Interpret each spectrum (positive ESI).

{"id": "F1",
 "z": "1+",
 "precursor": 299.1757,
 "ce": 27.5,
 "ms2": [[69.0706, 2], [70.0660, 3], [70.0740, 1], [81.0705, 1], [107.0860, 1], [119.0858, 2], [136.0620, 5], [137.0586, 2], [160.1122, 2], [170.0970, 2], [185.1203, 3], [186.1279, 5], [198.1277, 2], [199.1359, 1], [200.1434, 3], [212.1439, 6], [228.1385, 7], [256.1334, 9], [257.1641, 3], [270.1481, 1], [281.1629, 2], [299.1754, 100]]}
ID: The ion is C18H23N2O2+. Estimated probability 1.00.
Assigned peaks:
- 69.0706 = C5H9+
- 70.0660 = C4H8N+
- 81.0705 = C6H9+
- 107.0860 = C8H11+
- 119.0858 = C9H11+
- 160.1122 = C11H14N+
- 170.0970 = C12H12N+
- 185.1203 = C13H15N+•
- 186.1279 = C13H16N+
- 198.1277 = C14H16N+
- 199.1359 = C14H17N+•
- 200.1434 = C14H18N+
- 212.1439 = C15H18N+
- 228.1385 = C15H18NO+
- 256.1334 = C16H18NO2+
- 299.1754 = C18H23N2O2+ precursor

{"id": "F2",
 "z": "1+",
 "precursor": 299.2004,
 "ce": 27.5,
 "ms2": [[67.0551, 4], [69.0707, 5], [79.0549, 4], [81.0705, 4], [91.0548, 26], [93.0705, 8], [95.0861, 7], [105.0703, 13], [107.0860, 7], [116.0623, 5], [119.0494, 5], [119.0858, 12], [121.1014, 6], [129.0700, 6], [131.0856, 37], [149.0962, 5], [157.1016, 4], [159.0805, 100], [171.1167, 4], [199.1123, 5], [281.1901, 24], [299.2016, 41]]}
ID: The ion is C20H27O2+. Estimated probability 1.00.
Assigned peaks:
- 67.0551 = C5H7+
- 69.0707 = C5H9+
- 79.0549 = C6H7+
- 81.0705 = C6H9+
- 91.0548 = C7H7+
- 93.0705 = C7H9+
- 95.0861 = C7H11+
- 105.0703 = C8H9+
- 107.0860 = C8H11+
- 119.0494 = C8H7O+
- 119.0858 = C9H11+
- 121.1014 = C9H13+
- 129.0700 = C10H9+
- 131.0856 = C10H11+
- 149.0962 = C10H13O+
- 157.1016 = C12H13+
- 159.0805 = C11H11O+
- 171.1167 = C13H15+
- 199.1123 = C14H15O+
- 281.1901 = C20H25O+
- 299.2016 = C20H27O2+ precursor

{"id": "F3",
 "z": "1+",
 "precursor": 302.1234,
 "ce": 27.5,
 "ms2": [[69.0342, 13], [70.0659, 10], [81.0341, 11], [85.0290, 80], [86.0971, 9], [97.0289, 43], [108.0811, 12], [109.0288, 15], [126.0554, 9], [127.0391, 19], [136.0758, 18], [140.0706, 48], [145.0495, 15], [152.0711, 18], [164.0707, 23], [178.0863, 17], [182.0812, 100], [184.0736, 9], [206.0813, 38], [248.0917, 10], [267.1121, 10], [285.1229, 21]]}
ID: The ion is C13H20NO7+. Estimated probability 0.99.
Assigned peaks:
- 69.0342 = C4H5O+
- 70.0659 = C4H8N+
- 81.0341 = C5H5O+
- 85.0290 = C4H5O2+
- 86.0971 = C5H12N+
- 97.0289 = C5H5O2+
- 108.0811 = C7H10N+
- 109.0288 = C6H5O2+
- 126.0554 = C6H8NO2+
- 127.0391 = C6H7O3+
- 136.0758 = C8H10NO+
- 140.0706 = C7H10NO2+
- 145.0495 = C6H9O4+
- 152.0711 = C8H10NO2+
- 164.0707 = C9H10NO2+
- 178.0863 = C10H12NO2+
- 182.0812 = C9H12NO3+
- 206.0813 = C11H12NO3+
- 248.0917 = C13H14NO4+

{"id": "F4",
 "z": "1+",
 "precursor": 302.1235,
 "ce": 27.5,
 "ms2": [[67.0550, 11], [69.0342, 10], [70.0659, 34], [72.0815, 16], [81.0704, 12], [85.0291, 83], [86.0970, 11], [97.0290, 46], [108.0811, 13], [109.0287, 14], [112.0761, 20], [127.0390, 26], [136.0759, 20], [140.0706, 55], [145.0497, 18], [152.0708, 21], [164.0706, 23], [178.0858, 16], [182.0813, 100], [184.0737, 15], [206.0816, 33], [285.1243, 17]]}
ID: Ion C13H20NO7+, likely [M+H]+ of C13H19NO7; structure open. Estimated probability 0.95.
Assigned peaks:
- 67.0550 = C5H7+
- 69.0342 = C4H5O+
- 70.0659 = C4H8N+
- 72.0815 = C4H10N+
- 81.0704 = C6H9+
- 85.0291 = C4H5O2+
- 86.0970 = C5H12N+
- 97.0290 = C5H5O2+
- 108.0811 = C7H10N+
- 109.0287 = C6H5O2+
- 112.0761 = C6H10NO+
- 127.0390 = C6H7O3+
- 136.0759 = C8H10NO+
- 140.0706 = C7H10NO2+
- 145.0497 = C6H9O4+
- 152.0708 = C8H10NO2+
- 164.0706 = C9H10NO2+
- 178.0858 = C10H12NO2+
- 182.0813 = C9H12NO3+
- 184.0737 = C9H12O4+•
- 206.0816 = C11H12NO3+
Chance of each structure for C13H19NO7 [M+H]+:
- CCC1=C(C)C(=O)N(C2OC(CO)C(O)C(O)C2O)C1=O (0.35)
- not listed (0.65)

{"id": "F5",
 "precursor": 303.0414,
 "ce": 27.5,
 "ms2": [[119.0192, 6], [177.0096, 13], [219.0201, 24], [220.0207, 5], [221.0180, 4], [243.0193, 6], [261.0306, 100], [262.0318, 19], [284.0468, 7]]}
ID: Unassigned.

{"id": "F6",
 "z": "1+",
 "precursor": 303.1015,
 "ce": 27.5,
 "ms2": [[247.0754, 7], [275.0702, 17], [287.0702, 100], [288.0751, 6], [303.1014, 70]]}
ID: Best ion formula, uncertain: C20H15O3+. Estimated probability 0.83.
Assigned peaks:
- 247.0754 = C17H11O2+
- 275.0702 = C18H11O3+
- 287.0702 = C19H11O3+
- 303.1014 = C20H15O3+ precursor

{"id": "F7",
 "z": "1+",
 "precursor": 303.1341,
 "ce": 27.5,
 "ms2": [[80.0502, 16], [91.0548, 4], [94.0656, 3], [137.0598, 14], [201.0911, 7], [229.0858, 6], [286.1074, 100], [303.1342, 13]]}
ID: The ion is C16H19N2O4+. Estimated probability 0.96.
Assigned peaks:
- 80.0502 = C5H6N+
- 91.0548 = C7H7+
- 137.0598 = C8H9O2+
- 201.0911 = C13H13O2+
- 229.0858 = C14H13O3+
- 286.1074 = C16H16NO4+
- 303.1342 = C16H19N2O4+ precursor

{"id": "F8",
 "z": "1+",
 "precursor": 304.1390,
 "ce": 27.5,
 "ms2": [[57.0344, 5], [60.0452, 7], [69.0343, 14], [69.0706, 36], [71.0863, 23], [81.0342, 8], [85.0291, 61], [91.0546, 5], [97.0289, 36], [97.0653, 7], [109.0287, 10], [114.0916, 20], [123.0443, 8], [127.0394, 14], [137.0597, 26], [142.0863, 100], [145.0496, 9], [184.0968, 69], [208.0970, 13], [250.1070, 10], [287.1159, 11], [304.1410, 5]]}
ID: The ion is C13H22NO7+. Estimated probability 0.98.
Assigned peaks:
- 57.0344 = C3H5O+
- 60.0452 = C2H6NO+
- 69.0343 = C4H5O+
- 69.0706 = C5H9+
- 71.0863 = C5H11+
- 81.0342 = C5H5O+
- 85.0291 = C4H5O2+
- 91.0546 = C7H7+
- 97.0289 = C5H5O2+
- 97.0653 = C6H9O+
- 109.0287 = C6H5O2+
- 114.0916 = C6H12NO+
- 123.0443 = C7H7O2+
- 127.0394 = C6H7O3+
- 137.0597 = C8H9O2+
- 142.0863 = C7H12NO2+
- 145.0496 = C6H9O4+
- 184.0968 = C9H14NO3+
- 208.0970 = C11H14NO3+
- 304.1410 = C13H22NO7+ precursor

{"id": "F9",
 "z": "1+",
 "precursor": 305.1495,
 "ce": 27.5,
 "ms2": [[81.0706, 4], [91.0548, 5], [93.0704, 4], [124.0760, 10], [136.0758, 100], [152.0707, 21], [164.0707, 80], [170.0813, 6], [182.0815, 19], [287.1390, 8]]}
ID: The ion is C16H21N2O4+. Likely class: Pyridines and derivatives. Estimated probability 1.00.
Assigned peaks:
- 91.0548 = C7H7+
- 93.0704 = C7H9+
- 124.0760 = C7H10NO+
- 136.0758 = C8H10NO+
- 152.0707 = C8H10NO2+
- 164.0707 = C9H10NO2+
- 170.0813 = C8H12NO3+
- 182.0815 = C9H12NO3+
- 287.1390 = C16H19N2O3+

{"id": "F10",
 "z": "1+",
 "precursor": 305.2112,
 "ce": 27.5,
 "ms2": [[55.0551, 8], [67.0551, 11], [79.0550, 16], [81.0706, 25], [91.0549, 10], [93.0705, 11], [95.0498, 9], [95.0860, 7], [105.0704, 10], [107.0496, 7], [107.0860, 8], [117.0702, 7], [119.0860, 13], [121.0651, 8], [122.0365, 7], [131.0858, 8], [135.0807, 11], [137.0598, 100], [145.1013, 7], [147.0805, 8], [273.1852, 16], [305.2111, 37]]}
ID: The ion is C19H29O3+. Estimated probability 1.00.
Assigned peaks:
- 55.0551 = C4H7+
- 67.0551 = C5H7+
- 79.0550 = C6H7+
- 81.0706 = C6H9+
- 91.0549 = C7H7+
- 93.0705 = C7H9+
- 95.0498 = C6H7O+
- 95.0860 = C7H11+
- 105.0704 = C8H9+
- 107.0496 = C7H7O+
- 107.0860 = C8H11+
- 117.0702 = C9H9+
- 119.0860 = C9H11+
- 121.0651 = C8H9O+
- 131.0858 = C10H11+
- 135.0807 = C9H11O+
- 137.0598 = C8H9O2+
- 145.1013 = C11H13+
- 147.0805 = C10H11O+
- 273.1852 = C18H25O2+
- 305.2111 = C19H29O3+ precursor

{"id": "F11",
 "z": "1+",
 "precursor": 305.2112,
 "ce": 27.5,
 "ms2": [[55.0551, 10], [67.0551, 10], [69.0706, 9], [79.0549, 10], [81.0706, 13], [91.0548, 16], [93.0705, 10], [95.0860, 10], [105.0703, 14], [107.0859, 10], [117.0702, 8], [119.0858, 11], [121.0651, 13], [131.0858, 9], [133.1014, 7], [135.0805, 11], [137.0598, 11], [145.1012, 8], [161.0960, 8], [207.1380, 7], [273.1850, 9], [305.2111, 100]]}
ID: The ion is C19H29O3+. Estimated probability 1.00.
Assigned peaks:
- 55.0551 = C4H7+
- 67.0551 = C5H7+
- 69.0706 = C5H9+
- 79.0549 = C6H7+
- 81.0706 = C6H9+
- 91.0548 = C7H7+
- 93.0705 = C7H9+
- 95.0860 = C7H11+
- 105.0703 = C8H9+
- 107.0859 = C8H11+
- 117.0702 = C9H9+
- 119.0858 = C9H11+
- 121.0651 = C8H9O+
- 131.0858 = C10H11+
- 133.1014 = C10H13+
- 135.0805 = C9H11O+
- 137.0598 = C8H9O2+
- 145.1012 = C11H13+
- 161.0960 = C11H13O+
- 207.1380 = C13H19O2+
- 273.1850 = C18H25O2+
- 305.2111 = C19H29O3+ precursor

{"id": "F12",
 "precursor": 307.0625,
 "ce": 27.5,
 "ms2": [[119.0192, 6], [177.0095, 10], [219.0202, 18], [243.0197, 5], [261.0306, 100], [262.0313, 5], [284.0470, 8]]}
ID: Unassigned.

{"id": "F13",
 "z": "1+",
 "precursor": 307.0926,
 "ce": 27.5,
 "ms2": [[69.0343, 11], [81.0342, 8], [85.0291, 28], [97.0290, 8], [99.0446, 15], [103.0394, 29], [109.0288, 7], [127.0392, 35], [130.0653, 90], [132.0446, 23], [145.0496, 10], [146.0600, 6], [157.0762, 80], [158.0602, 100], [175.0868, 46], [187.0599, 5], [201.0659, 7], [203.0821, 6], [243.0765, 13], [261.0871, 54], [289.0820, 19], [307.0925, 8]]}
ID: Ion C14H15N2O6+, likely [M+H]+ of C14H14N2O6; structure open. Estimated probability 0.73.
Assigned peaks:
- 69.0343 = C4H5O+
- 81.0342 = C5H5O+
- 85.0291 = C4H5O2+
- 97.0290 = C5H5O2+
- 99.0446 = C5H7O2+
- 103.0394 = C4H7O3+
- 109.0288 = C6H5O2+
- 127.0392 = C6H7O3+
- 130.0653 = C9H8N+
- 132.0446 = C8H6NO+
- 145.0496 = C6H9O4+
- 146.0600 = C9H8NO+
- 157.0762 = C10H9N2+
- 158.0602 = C10H8NO+
- 175.0868 = C10H11N2O+
- 187.0599 = C8H11O5+
- 201.0659 = C11H9N2O2+
- 203.0821 = C11H11N2O2+
- 243.0765 = C13H11N2O3+
- 261.0871 = C13H13N2O4+
- 289.0820 = C14H13N2O5+
- 307.0925 = C14H15N2O6+ precursor

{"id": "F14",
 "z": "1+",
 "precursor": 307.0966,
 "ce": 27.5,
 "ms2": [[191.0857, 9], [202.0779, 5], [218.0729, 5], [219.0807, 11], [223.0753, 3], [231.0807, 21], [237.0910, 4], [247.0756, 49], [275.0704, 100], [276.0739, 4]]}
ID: The ion is C19H15O4+. Estimated probability 0.97.
Assigned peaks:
- 191.0857 = C15H11+
- 219.0807 = C16H11O+
- 231.0807 = C17H11O+
- 247.0756 = C17H11O2+
- 275.0704 = C18H11O3+

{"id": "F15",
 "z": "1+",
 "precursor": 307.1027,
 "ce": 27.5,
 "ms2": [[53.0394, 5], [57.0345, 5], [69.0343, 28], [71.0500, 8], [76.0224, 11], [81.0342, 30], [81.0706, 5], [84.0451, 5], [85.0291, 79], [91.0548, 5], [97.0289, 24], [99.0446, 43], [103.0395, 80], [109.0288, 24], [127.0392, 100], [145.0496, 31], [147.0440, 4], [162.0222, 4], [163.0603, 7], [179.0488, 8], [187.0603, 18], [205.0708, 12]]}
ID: The ion is C12H19O9+. Estimated probability 1.00.
Assigned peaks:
- 53.0394 = C4H5+
- 57.0345 = C3H5O+
- 69.0343 = C4H5O+
- 71.0500 = C4H7O+
- 81.0342 = C5H5O+
- 81.0706 = C6H9+
- 85.0291 = C4H5O2+
- 91.0548 = C7H7+
- 97.0289 = C5H5O2+
- 99.0446 = C5H7O2+
- 103.0395 = C4H7O3+
- 109.0288 = C6H5O2+
- 127.0392 = C6H7O3+
- 145.0496 = C6H9O4+
- 147.0440 = C9H7O2+
- 163.0603 = C6H11O5+
- 187.0603 = C8H11O5+
- 205.0708 = C8H13O6+

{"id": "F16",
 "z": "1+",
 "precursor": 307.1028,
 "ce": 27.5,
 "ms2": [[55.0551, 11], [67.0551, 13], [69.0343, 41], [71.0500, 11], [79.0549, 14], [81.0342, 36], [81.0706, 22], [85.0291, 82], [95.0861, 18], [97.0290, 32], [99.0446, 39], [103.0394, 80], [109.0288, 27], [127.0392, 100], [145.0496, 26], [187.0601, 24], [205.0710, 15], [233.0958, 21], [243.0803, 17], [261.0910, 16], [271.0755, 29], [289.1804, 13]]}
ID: The ion is C12H19O9+. Estimated probability 1.00.
Assigned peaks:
- 55.0551 = C4H7+
- 67.0551 = C5H7+
- 69.0343 = C4H5O+
- 71.0500 = C4H7O+
- 79.0549 = C6H7+
- 81.0342 = C5H5O+
- 81.0706 = C6H9+
- 85.0291 = C4H5O2+
- 95.0861 = C7H11+
- 97.0290 = C5H5O2+
- 99.0446 = C5H7O2+
- 103.0394 = C4H7O3+
- 109.0288 = C6H5O2+
- 127.0392 = C6H7O3+
- 145.0496 = C6H9O4+
- 187.0601 = C8H11O5+
- 205.0710 = C8H13O6+
Chance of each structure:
- CC(O)(CC(=O)O)CC(=O)OCC1OC(O)C(O)C(O)C1O as [M+H-H2O]+ (0.30)
- OCC1=CC(O)C(O)C(OC2C(CO)OC(O)C(O)C2O)O1 as [M+H-H2O]+ (0.04)
- CC(=O)OCC1OC(OC2COC(=O)C2)C(O)C(O)C1O as [M+H]+ (in silico) (0.04)
- not listed (0.62)

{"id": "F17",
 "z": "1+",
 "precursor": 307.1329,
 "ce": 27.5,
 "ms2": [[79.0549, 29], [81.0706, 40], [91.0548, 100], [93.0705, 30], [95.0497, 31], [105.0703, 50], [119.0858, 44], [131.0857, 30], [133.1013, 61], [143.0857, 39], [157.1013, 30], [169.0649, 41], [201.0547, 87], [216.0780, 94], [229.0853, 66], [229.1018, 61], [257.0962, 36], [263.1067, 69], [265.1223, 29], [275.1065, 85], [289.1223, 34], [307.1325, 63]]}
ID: The ion is C20H19O3+. Estimated probability 0.93.
Assigned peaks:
- 79.0549 = C6H7+
- 81.0706 = C6H9+
- 91.0548 = C7H7+
- 93.0705 = C7H9+
- 95.0497 = C6H7O+
- 105.0703 = C8H9+
- 119.0858 = C9H11+
- 131.0857 = C10H11+
- 133.1013 = C10H13+
- 143.0857 = C11H11+
- 157.1013 = C12H13+
- 169.0649 = C12H9O+
- 201.0547 = C12H9O3+
- 216.0780 = C13H12O3+•
- 229.1018 = C18H13+
- 257.0962 = C19H13O+
- 263.1067 = C18H15O2+
- 265.1223 = C18H17O2+
- 275.1065 = C19H15O2+
- 289.1223 = C20H17O2+
- 307.1325 = C20H19O3+ precursor

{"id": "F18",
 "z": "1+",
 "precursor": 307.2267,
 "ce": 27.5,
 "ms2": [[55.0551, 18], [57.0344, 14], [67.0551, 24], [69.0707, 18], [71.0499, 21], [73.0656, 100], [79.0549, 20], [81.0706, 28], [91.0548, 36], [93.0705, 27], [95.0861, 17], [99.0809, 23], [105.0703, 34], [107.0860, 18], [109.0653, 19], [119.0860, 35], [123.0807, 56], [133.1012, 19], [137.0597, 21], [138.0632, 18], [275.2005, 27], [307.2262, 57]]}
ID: Best formula C19H30O3 as [M+H]+; not identified further.
Assigned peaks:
- 55.0551 = C4H7+
- 57.0344 = C3H5O+
- 67.0551 = C5H7+
- 69.0707 = C5H9+
- 71.0499 = C4H7O+
- 73.0656 = C4H9O+
- 79.0549 = C6H7+
- 81.0706 = C6H9+
- 91.0548 = C7H7+
- 93.0705 = C7H9+
- 95.0861 = C7H11+
- 99.0809 = C6H11O+
- 105.0703 = C8H9+
- 107.0860 = C8H11+
- 109.0653 = C7H9O+
- 119.0860 = C9H11+
- 123.0807 = C8H11O+
- 133.1012 = C10H13+
- 137.0597 = C8H9O2+
- 275.2005 = C18H27O2+
- 307.2262 = C19H31O3+ precursor

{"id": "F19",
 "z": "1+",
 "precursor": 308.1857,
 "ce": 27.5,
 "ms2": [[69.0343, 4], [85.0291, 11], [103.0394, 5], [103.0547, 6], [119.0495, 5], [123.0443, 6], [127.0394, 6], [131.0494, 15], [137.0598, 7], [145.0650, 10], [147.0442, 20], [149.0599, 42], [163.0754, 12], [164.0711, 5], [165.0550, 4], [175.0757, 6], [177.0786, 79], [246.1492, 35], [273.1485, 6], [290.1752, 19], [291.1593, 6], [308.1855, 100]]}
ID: The ion is C17H26NO4+. Estimated probability 0.99.
Assigned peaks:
- 69.0343 = C4H5O+
- 85.0291 = C4H5O2+
- 103.0394 = C4H7O3+
- 103.0547 = C8H7+
- 119.0495 = C8H7O+
- 123.0443 = C7H7O2+
- 127.0394 = C6H7O3+
- 131.0494 = C9H7O+
- 137.0598 = C8H9O2+
- 145.0650 = C10H9O+
- 147.0442 = C9H7O2+
- 149.0599 = C9H9O2+
- 163.0754 = C10H11O2+
- 164.0711 = C9H10NO2+
- 165.0550 = C9H9O3+
- 175.0757 = C11H11O2+
- 177.0786 = C10H11NO2+•
- 246.1492 = C15H20NO2+
- 273.1485 = C17H21O3+
- 290.1752 = C17H24NO3+
- 291.1593 = C17H23O4+
- 308.1855 = C17H26NO4+ precursor

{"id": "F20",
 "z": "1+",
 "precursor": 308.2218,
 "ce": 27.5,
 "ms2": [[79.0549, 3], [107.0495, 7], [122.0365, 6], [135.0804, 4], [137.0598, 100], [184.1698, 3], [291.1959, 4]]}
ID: Tentative: Dihydrocapsaicin (C18H29NO3, [M+H]+), O=C(CCCCCCC(C)C)NCc1ccc(O)c(OC)c1, or a close isomer. Ambiguous: n-vanillyldecanamide (CCCCCCCCCC(=O)NCc1ccc(O)c(OC)c1) fits too.
Assigned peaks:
- 79.0549 = C6H7+
- 107.0495 = C7H7O+
- 137.0598 = C8H9O2+
- 184.1698 = C11H22NO+

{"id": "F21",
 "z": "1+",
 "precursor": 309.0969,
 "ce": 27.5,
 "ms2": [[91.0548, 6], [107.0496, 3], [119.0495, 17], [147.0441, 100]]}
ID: The ion is C15H17O7+. Likely class: Cinnamic acids and derivatives. Estimated probability 1.00.
Assigned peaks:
- 91.0548 = C7H7+
- 119.0495 = C8H7O+
- 147.0441 = C9H7O2+

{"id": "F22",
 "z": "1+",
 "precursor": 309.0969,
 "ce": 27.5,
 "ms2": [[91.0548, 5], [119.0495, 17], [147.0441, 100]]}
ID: The ion is C15H17O7+. Likely class: Cinnamic acids and derivatives. Estimated probability 1.00.
Assigned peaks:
- 91.0548 = C7H7+
- 119.0495 = C8H7O+
- 147.0441 = C9H7O2+

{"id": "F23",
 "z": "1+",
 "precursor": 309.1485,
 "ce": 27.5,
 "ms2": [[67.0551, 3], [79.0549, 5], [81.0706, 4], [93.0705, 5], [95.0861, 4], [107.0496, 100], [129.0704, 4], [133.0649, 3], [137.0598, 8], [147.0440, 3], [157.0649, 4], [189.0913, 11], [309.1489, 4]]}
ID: The ion is C20H21O3+. Estimated probability 0.97.
Assigned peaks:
- 79.0549 = C6H7+
- 81.0706 = C6H9+
- 93.0705 = C7H9+
- 107.0496 = C7H7O+
- 137.0598 = C8H9O2+
- 157.0649 = C11H9O+
- 189.0913 = C12H13O2+
- 309.1489 = C20H21O3+ precursor
Chance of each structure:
- COc1cc(C=CC=CCC=Cc2ccc(O)cc2)ccc1O as [M+H]+ (0.39)
- COc1cc(CCC(=O)C=CCCc2ccc(O)cc2)ccc1O as [M+H-H2O]+ (0.21)
- not listed (0.40)

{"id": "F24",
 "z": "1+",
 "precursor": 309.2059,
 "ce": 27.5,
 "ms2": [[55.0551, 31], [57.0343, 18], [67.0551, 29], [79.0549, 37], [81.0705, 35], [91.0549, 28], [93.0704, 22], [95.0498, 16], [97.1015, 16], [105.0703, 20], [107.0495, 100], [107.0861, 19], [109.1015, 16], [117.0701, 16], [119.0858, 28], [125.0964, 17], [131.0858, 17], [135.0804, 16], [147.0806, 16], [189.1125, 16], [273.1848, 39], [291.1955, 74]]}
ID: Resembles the [M+H-H2O]+ spectrum of FA 18:3;O2 (m/z 293.2111); the precursor differs by +O. That gives C18H29O4+. The formula is firmer than the structure.
Assigned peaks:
- 55.0551 = C4H7+
- 57.0343 = C3H5O+
- 67.0551 = C5H7+
- 79.0549 = C6H7+
- 81.0705 = C6H9+
- 91.0549 = C7H7+
- 93.0704 = C7H9+
- 95.0498 = C6H7O+
- 97.1015 = C7H13+
- 105.0703 = C8H9+
- 107.0495 = C7H7O+
- 107.0861 = C8H11+
- 109.1015 = C8H13+
- 117.0701 = C9H9+
- 119.0858 = C9H11+
- 125.0964 = C8H13O+
- 131.0858 = C10H11+
- 135.0804 = C9H11O+
- 147.0806 = C10H11O+
- 291.1955 = C18H27O3+

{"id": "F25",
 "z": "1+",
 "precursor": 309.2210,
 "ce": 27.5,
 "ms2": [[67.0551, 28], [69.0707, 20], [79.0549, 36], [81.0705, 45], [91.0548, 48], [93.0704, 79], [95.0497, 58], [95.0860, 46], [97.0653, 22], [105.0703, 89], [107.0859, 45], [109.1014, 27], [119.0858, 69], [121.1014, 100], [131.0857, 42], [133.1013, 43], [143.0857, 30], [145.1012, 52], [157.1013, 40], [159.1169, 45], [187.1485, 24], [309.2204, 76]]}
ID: The ion is C22H29O+. Estimated probability 0.97.
Assigned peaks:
- 67.0551 = C5H7+
- 69.0707 = C5H9+
- 79.0549 = C6H7+
- 81.0705 = C6H9+
- 91.0548 = C7H7+
- 93.0704 = C7H9+
- 95.0497 = C6H7O+
- 95.0860 = C7H11+
- 97.0653 = C6H9O+
- 105.0703 = C8H9+
- 107.0859 = C8H11+
- 109.1014 = C8H13+
- 119.0858 = C9H11+
- 121.1014 = C9H13+
- 131.0857 = C10H11+
- 133.1013 = C10H13+
- 143.0857 = C11H11+
- 145.1012 = C11H13+
- 157.1013 = C12H13+
- 159.1169 = C12H15+
- 187.1485 = C14H19+
- 309.2204 = C22H29O+ precursor
Chance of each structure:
- CC(C=CC=C(C)C=CC1C(C)=CC(O)CC1(C)C)=CC=CC=O as [M+H-H2O]+ (0.19)
- CC(C=CC=C(C)C=CC=CC1=C(C)C=CCC1(C)C)=CC=O as [M+H]+ (0.11)
- 2,6,11,15-tetramethyloctadeca-2,4,6,8,10,12,14,16-octaenal, CC=CC(C)=CC=CC(C)=CC=CC=C(C)C=CC=C(C)C=O as [M+H]+ (0.04)
- not listed (0.66)

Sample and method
Species named by the depositors: Musa balbisiana
Mass spectrometer: Q Exactive
Data set: Reference metabolome of Musa balbisiana, several tissues, redundant spectra removed
